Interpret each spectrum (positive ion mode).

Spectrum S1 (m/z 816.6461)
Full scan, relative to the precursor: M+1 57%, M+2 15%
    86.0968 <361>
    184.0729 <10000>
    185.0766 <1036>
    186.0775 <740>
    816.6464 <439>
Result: Fragments are those of a phosphatidylcholine. Mass fits PC 38:1, C46H90NO8P, as [M+H]+. Sum composition; the individual chains are not resolved. Retention 12.7 min. Collision energy 25.
Assigned peaks: 184.0729 C5H15NO4P+; 816.6464 precursor

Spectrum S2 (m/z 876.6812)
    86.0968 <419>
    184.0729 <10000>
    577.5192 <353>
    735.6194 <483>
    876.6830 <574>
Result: Lipid: PC O-44:6 (C52H94NO7P, [M+H]+). Retention 12.8 min. Collision energy 25.
Assigned peaks: 86.0968 C5H12N+; 184.0729 C5H15NO4P+; 876.6830 precursor

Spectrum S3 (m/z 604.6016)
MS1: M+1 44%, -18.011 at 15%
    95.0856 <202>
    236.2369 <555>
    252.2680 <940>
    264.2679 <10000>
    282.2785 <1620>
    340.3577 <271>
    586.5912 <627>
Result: Composition C40H78NO2+; not identified further. Retention 12.8 min. Collision energy 25.
Assigned peaks: 236.2369 C16H30N+; 252.2680 C17H34N+; 264.2679 C18H34N+; 282.2785 C18H36NO+; 586.5912 C40H76NO+ (H2O lost)

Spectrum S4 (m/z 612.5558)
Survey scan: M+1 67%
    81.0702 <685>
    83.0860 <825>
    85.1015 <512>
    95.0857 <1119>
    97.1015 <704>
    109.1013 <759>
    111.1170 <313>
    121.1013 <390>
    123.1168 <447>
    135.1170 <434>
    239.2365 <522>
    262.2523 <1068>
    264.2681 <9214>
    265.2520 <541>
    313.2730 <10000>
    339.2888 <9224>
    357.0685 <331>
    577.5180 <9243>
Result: Composition C37H74NO5+; not identified further. Retention 12.8 min. Collision energy 25.
Assigned peaks: 81.0702 C6H9+; 83.0860 C6H11+; 85.1015 C6H13+; 95.0857 C7H11+; 97.1015 C7H13+; 109.1013 C8H13+; 123.1168 C9H15+; 135.1170 C10H15+; 239.2365 C16H31O+; 262.2523 C18H32N+; 264.2681 C18H34N+; 265.2520 C18H33O+; 313.2730 C19H37O3+; 339.2888 C21H39O3+; 577.5180 C37H69O4+ (H2O + NH3 lost)

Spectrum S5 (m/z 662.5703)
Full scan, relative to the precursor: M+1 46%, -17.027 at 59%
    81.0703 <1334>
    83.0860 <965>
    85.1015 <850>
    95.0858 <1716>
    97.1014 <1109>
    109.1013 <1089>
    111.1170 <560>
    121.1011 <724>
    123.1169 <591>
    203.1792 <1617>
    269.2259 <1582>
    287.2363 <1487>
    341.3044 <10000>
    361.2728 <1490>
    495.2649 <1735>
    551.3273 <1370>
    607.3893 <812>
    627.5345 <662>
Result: Level 3: DG 18:0_20:4 | C41H72O5 | [M+NH4]+. Double-bond positions are not determined. Retention 12.8 min. Collision energy 25.
Assigned peaks: 81.0703 C6H9+; 83.0860 C6H11+; 85.1015 C6H13+; 95.0858 C7H11+; 97.1014 C7H13+; 109.1013 C8H13+; 111.1170 C8H15+; 121.1011 C9H13+; 123.1169 C9H15+; 203.1792 C15H23+; 269.2259 C20H29+; 287.2363 C20H31O+; 341.3044 C21H41O3+; 627.5345 C41H71O4+ (H2O + NH3 lost)

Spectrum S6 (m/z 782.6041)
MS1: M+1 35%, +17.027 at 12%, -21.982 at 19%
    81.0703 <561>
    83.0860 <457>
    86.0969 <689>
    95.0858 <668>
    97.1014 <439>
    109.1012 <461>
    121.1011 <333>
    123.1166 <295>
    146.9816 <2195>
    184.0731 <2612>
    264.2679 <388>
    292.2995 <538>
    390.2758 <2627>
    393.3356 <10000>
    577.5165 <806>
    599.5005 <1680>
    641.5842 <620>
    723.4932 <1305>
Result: Composition C45H85NO7P+; not identified further. Retention 12.8 min. Collision energy 25.
Assigned peaks: 81.0703 C6H9+; 83.0860 C6H11+; 86.0969 C5H12N+; 95.0858 C7H11+; 97.1014 C7H13+; 109.1012 C8H13+; 184.0731 C5H15NO4P+; 292.2995 C20H38N+; 390.2758 C24H38O4+•; 393.3356 C25H45O3+

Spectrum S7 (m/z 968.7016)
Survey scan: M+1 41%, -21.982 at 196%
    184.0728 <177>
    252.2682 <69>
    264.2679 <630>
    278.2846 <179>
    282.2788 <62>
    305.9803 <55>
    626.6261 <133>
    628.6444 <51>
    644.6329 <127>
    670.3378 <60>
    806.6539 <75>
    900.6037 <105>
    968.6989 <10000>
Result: [M+Na]+ of Hex2Cer 40:1;O2, C52H99NO13. This ion alone may not settle the call. Retention 12.8 min. Collision energy 25.
Assigned peaks: 252.2682 C17H34N+; 264.2679 C18H34N+; 278.2846 C19H36N+; 282.2788 C18H36NO+; 626.6261 C43H80NO+; 806.6539 C48H88NO8+; 968.6989 precursor

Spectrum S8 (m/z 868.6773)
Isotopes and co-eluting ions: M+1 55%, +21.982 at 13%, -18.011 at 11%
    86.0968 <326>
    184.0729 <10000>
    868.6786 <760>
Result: [M+H]+ of PC 42:3, C50H94NO8P. Retention 12.9 min. Collision energy 25.
Assigned peaks: 184.0729 C5H15NO4P+; 868.6786 precursor

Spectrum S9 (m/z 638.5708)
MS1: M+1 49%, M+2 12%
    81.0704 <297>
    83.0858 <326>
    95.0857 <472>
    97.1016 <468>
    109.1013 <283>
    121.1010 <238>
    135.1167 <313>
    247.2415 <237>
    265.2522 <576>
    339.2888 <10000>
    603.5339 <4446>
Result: diacylglycerol; DG 18:1_18:1; C39H72O5; [M+NH4]+. Retention 12.9 min. Collision energy 25.
Assigned peaks: 95.0857 C7H11+; 97.1016 C7H13+; 265.2522 C18H33O+; 339.2888 C21H39O3+; 603.5339 C39H71O4+ (H2O + NH3 lost)

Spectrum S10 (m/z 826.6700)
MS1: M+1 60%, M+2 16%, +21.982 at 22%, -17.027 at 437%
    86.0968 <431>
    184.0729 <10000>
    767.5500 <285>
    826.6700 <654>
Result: [M+H]+ of PC O-40:3, C48H92NO7P (rule-based lipid annotation). Retention 12.9 min. Collision energy 25.
Assigned peaks: 86.0968 C5H12N+; 184.0729 C5H15NO4P+; 826.6700 precursor

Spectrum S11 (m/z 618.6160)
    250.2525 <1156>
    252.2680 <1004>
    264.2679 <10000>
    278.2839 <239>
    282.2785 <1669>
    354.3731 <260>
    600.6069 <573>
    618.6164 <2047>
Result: Likely formula C41H81NO3 ([M+H-H2O]+, ion C41H80NO2+). Retention 12.9 min. Collision energy 25.
Assigned peaks: 250.2525 C17H32N+; 252.2680 C17H34N+; 264.2679 C18H34N+; 282.2785 C18H36NO+; 600.6069 C41H78NO+ (H2O lost); 618.6164 precursor

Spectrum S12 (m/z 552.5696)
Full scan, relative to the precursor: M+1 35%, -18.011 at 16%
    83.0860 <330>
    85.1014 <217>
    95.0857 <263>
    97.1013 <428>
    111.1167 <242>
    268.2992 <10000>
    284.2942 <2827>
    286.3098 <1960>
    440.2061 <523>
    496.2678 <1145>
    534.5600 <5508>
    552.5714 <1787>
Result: Likely formula C36H73NO2 ([M+H]+, ion C36H74NO2+). Retention 12.9 min. Collision energy 25.
Possible structures for C36H73NO2 [M+H]+ (probability): N-[(2S,3R)-3-hydroxyoctadecan-2-yl]octadecanamide, CCCCCCCCCCCCCCCCCC(=O)NC(C)C(O)CCCCCCCCCCCCCCC, p=0.30; N-(12-hydroxyoctadecyl)octadecanamide, CCCCCCCCCCCCCCCCCC(=O)NCCCCCCCCCCCC(O)CCCCCC, p=0.04; none of these, p=0.66
Assigned peaks: 97.1013 C7H13+; 268.2992 C18H38N+; 284.2942 C18H38NO+; 286.3098 C18H40NO+; 534.5600 C36H72NO+ (H2O lost); 552.5714 precursor

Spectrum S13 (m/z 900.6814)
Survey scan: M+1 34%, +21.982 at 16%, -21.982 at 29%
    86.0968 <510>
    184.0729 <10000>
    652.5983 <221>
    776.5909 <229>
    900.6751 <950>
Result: Composition C54H95NO7P+; not identified further. Retention 13.0 min. Collision energy 25.
Assigned peaks: 86.0968 C5H12N+; 184.0729 C5H15NO4P+; 900.6751 precursor

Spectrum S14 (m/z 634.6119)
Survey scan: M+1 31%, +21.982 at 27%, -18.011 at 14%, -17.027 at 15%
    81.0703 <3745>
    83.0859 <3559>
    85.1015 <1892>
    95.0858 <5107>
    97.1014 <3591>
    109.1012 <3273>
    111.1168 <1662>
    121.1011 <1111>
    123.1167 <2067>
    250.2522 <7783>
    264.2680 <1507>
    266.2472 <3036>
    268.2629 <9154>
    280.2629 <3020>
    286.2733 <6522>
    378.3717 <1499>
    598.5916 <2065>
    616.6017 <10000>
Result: [M+H]+ of Cer 41:2;O2, C41H79NO3. Retention 13.0 min. Collision energy 25.
Assigned peaks: 81.0703 C6H9+; 83.0859 C6H11+; 85.1015 C6H13+; 95.0858 C7H11+; 97.1014 C7H13+; 109.1012 C8H13+; 111.1168 C8H15+; 121.1011 C9H13+; 123.1167 C9H15+; 250.2522 C17H32N+; 264.2680 C18H34N+; 266.2472 C17H32NO+; 268.2629 C17H34NO+; 280.2629 C18H34NO+; 286.2733 C17H36NO2+; 598.5916 C41H76NO+ (2 H2O lost); 616.6017 C41H78NO2+ (H2O lost)

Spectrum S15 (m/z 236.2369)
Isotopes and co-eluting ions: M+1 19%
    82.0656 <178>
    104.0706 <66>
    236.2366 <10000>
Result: Composition C16H30N+; not identified further. Retention 13.0 min. Collision energy 25.
Assigned peaks: 82.0656 C5H8N+; 236.2366 precursor

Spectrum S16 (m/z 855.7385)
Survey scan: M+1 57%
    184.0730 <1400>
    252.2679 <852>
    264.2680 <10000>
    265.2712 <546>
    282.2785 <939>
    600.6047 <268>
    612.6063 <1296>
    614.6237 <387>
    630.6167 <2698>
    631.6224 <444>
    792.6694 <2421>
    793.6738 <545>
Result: Likely formula C50H95NO8 ([M+NH4]+, ion C50H99N2O8+). Likely class: Sphingolipids. Retention 13.1 min. Collision energy 25.
Assigned peaks: 184.0730 C9H12O4+•; 252.2679 C17H34N+; 264.2680 C18H34N+; 282.2785 C18H36NO+; 792.6694 C48H90NO7+ (C2H9NO lost)

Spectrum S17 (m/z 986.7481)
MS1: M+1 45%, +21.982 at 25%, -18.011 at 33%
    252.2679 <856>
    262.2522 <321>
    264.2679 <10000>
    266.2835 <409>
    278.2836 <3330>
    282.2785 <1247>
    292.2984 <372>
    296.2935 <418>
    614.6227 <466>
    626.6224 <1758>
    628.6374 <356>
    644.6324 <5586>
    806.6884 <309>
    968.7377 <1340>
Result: Likely formula C55H103NO13 ([M+H]+, ion C55H104NO13+). Likely class: Sphingolipids. Retention 13.1 min. Collision energy 25.
Assigned peaks: 252.2679 C17H34N+; 264.2679 C18H34N+; 266.2835 C18H36N+; 278.2836 C19H36N+; 282.2785 C18H36NO+; 614.6227 C42H80NO+; 626.6224 C43H80NO+; 968.7377 C55H102NO12+ (H2O lost)

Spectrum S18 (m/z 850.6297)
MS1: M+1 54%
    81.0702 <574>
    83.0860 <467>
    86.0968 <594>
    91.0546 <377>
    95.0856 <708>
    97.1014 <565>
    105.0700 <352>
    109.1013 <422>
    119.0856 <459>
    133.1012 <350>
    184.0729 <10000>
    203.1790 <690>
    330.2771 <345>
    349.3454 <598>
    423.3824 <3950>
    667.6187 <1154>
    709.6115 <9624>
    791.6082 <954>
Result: Composition C49H89NO8P+; not identified further. Retention 13.1 min. Collision energy 25.
Assigned peaks: 81.0702 C6H9+; 83.0860 C6H11+; 86.0968 C5H12N+; 95.0856 C7H11+; 97.1014 C7H13+; 109.1013 C8H13+; 119.0856 C9H11+; 184.0729 C5H15NO4P+; 203.1790 C15H23+; 423.3824 C27H51O3+

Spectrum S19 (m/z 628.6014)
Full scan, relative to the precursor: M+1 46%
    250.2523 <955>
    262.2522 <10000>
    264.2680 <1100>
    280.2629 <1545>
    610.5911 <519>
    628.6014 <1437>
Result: Likely formula C42H79NO3 ([M+H-H2O]+, ion C42H78NO2+). Retention 13.2 min. Collision energy 25.
Assigned peaks: 250.2523 C17H32N+; 262.2522 C18H32N+; 264.2680 C18H34N+; 280.2629 C18H34NO+; 610.5911 C42H76NO+ (H2O lost); 628.6014 precursor

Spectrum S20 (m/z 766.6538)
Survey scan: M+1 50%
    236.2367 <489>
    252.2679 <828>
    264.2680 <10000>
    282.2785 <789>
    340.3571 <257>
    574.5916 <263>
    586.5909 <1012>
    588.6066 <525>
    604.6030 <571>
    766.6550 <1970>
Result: Likely formula C46H89NO8 ([M+H-H2O]+, ion C46H88NO7+). Retention 13.2 min. Collision energy 25.
Assigned peaks: 236.2367 C16H30N+; 252.2679 C17H34N+; 264.2680 C18H34N+; 282.2785 C18H36NO+; 586.5909 C40H76NO+; 588.6066 C40H78NO+; 604.6030 C40H78NO2+; 766.6550 precursor

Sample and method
Organism: Homo sapiens
Mass spectrometer: ABI Sciex 6600 TripleTOF
Material: Cultured cells
Strain: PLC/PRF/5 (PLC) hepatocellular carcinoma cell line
Genotype: wild type
Run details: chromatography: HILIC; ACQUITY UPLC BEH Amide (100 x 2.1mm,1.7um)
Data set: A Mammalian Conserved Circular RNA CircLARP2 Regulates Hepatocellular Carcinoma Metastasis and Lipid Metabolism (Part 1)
